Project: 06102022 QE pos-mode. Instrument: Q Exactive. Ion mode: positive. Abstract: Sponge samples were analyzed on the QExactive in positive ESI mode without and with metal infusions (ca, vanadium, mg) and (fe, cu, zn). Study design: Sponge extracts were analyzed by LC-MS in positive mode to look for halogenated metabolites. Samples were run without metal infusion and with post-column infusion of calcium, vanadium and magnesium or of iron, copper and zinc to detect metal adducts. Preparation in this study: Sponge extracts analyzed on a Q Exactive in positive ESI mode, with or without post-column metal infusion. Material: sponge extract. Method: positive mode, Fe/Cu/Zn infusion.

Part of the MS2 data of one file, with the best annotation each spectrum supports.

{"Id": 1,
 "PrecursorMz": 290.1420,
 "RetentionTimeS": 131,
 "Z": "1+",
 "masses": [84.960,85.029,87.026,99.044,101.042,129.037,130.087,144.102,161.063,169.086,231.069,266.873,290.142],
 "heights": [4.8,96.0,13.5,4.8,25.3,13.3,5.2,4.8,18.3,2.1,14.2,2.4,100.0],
 "annotation": ["","C4H5O2+","C4H7S+","C5H7O2+","C5H9S+","C6H9OS+","C6H12NO2+","C7H14NO2+","C7H13O2S+","","C10H15O4S+ loss of C3H9N","","C13H24NO4S+ (precursor)"]}
Annotation: Ion formula C13H24NO4S+; adduct and structure open.

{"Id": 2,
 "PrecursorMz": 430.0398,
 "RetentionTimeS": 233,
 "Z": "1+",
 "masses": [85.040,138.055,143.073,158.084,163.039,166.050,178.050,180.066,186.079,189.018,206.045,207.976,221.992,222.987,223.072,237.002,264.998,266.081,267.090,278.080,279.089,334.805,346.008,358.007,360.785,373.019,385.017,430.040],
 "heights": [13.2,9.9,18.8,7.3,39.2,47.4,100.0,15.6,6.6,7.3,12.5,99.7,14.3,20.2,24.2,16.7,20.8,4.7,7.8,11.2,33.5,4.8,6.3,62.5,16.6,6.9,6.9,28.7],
 "annotation": ["C3H5N2O+","C7H8NO2+","C10H9N+•","","C9H7O3+","C8H8NO3+","C9H8NO3+","C9H10NO3+","","","C10H8NO4+","C9H7BrN+","C10H9BrN+","C9H8BrN2+","C10H11N2O4+","C10H10BrN2+","C11H10BrN2O+","C16H12NO3+","","","C17H13NO3+•","","C16H13BrNO3+ loss of C3H4N2O","C17H13BrNO3+ loss of C2H4N2O","","C17H14BrN2O3+ loss of C2H3NO","","C19H17BrN3O4+ (precursor)"]}
Annotation: Ion C19H17BrN3O4+, likely [M+H]+ of C19H16BrN3O4; structure open.

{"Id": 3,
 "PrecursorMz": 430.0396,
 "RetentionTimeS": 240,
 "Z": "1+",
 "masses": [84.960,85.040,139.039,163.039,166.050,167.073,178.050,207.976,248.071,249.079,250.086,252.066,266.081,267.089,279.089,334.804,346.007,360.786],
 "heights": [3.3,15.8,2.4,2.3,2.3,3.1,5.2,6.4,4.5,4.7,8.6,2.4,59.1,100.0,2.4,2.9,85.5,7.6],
 "annotation": ["","C3H5N2O+","","","","","C9H8NO3+","C9H7BrN+","C16H10NO2+","","C16H12NO2+","","C16H12NO3+","C16H13NO3+•","","","C16H13BrNO3+ loss of C3H4N2O",""]}
Annotation: Ion C19H17BrN3O4+, likely [M+H]+ of C19H16BrN3O4; structure open.

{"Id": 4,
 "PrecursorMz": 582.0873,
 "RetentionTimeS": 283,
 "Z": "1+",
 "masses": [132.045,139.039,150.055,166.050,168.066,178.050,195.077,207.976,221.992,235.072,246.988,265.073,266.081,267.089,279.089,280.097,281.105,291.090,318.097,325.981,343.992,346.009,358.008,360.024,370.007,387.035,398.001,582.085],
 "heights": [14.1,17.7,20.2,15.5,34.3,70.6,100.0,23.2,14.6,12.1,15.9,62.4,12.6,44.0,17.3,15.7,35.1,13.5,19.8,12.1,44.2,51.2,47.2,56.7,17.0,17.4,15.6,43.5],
 "annotation": ["C8H6NO+","C7H7O3+","C8H8NO2+","C8H8NO3+","C8H10NO3+","C9H8NO3+","C9H11N2O3+","C9H7BrN+","C10H9BrN+","C11H11N2O4+","","C16H11NO3+•","C16H12NO3+","C16H13NO3+•","C17H13NO3+•","C17H14NO3+","C17H15NO3+•","C18H13NO3+•","C16H16NO6+","C16H9BrNO2+","C16H11BrNO3+","","C17H13BrNO3+","C17H15BrNO3+","C18H13BrNO3+","C18H16BrN2O3+","C16H15BrO7+•","C27H25BrN3O7+ (precursor)"]}
Annotation: Ion C27H25BrN3O7+, likely [M+H]+ of C27H24BrN3O7; structure open.

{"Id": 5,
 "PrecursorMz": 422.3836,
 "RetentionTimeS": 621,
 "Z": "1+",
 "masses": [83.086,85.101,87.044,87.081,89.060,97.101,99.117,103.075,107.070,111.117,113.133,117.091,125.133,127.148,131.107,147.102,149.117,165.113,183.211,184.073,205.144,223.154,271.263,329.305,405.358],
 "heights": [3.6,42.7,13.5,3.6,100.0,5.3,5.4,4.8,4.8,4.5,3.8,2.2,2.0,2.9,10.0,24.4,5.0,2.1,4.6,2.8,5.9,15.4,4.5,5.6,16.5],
 "annotation": ["","C6H13+","C4H7O2+","","","C7H13+","C7H15+","C5H11O2+","C4H11O3+","C8H15+","","","","","C7H15O2+","C7H15O3+","C7H17O3+","","C13H27+","","C10H21O4+","C10H23O5+","","C20H41O3+ loss of C3H11NO2","C23H49O5+ loss of NH3"]}
Annotation: Ion C23H52NO5+, likely [M+NH4]+ of C23H48O5; structure open. Class: Organooxygen compounds.
Candidates for C23H48O5 [M+NH4]+, with the chance of each: CCCCCCCCCCCCCOCC(C)OCC(C)OCCOCCO, p=0.19; not listed, p=0.81

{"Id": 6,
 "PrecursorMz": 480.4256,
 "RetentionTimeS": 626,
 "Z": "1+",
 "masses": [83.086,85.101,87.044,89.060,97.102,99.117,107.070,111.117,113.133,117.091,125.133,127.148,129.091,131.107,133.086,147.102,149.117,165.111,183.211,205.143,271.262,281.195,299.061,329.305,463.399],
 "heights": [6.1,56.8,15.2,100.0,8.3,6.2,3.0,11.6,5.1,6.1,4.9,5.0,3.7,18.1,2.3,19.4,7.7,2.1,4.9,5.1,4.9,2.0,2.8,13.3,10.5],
 "annotation": ["C6H11+","C6H13+","C4H7O2+","","C7H13+","C7H15+","","C8H15+","C8H17+","C6H13O2+","C9H17+","C9H19+","","C7H15O2+","","C7H15O3+","C7H17O3+","","C13H27+","C10H21O4+","","","","","C26H55O6+ loss of NH3"]}
Annotation: Ion C26H58NO6+, likely [M+NH4]+ of C26H54O6; structure open. Class: Organooxygen compounds.
Candidates for C26H54O6 [M+NH4]+, with the chance of each: CCCCCCCCCCCCCOCC(C)OCC(C)OCC(C)OCCOCCO, p=0.44; not listed, p=0.56

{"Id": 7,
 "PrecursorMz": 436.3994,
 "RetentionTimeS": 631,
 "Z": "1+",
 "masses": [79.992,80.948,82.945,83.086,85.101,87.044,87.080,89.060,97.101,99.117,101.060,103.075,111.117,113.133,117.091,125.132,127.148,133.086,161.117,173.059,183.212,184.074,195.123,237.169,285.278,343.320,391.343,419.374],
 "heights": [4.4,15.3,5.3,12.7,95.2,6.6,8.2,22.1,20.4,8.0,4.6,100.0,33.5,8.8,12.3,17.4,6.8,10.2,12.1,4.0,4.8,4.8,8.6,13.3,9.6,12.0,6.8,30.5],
 "annotation": ["","","","C6H11+","C6H13+","C4H7O2+","C5H11O+","","C7H13+","C7H15+","C5H9O2+","C5H11O2+","C8H15+","C8H17+","C6H13O2+","C9H17+","C9H19+","","C8H17O3+","","C13H27+","","C8H19O5+","C11H25O5+","","C21H43O3+ loss of C3H11NO2","C22H47O5+ loss of C2H7N","C24H51O5+ loss of NH3"]}
Annotation: Ion C24H54NO5+, likely [M+NH4]+ of C24H50O5; structure open. Class: Organooxygen compounds.

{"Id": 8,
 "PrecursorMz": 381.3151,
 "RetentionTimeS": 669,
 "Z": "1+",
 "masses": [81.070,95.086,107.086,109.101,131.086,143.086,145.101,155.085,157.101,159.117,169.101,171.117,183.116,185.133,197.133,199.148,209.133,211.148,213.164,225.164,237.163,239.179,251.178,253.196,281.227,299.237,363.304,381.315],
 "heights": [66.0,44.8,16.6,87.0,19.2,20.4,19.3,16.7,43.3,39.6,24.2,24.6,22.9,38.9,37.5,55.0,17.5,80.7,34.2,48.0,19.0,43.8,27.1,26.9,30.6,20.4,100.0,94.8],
 "annotation": ["C6H9+","C7H11+","C8H11+","C8H13+","C10H11+","C11H11+","C11H13+","C12H11+","C12H13+","C12H15+","C13H13+","C13H15+","C14H15+","C14H17+","C15H17+","C15H19+","C16H17+","C16H19+","C16H21+","C17H21+","","C18H23+","","C19H25+","C21H29+","C21H31O+ loss of C6H10","C27H39+ loss of H2O","C27H41O+ (precursor)"]}
Annotation: Ion formula C27H41O+; adduct and structure open. Class: Steroids and steroid derivatives.
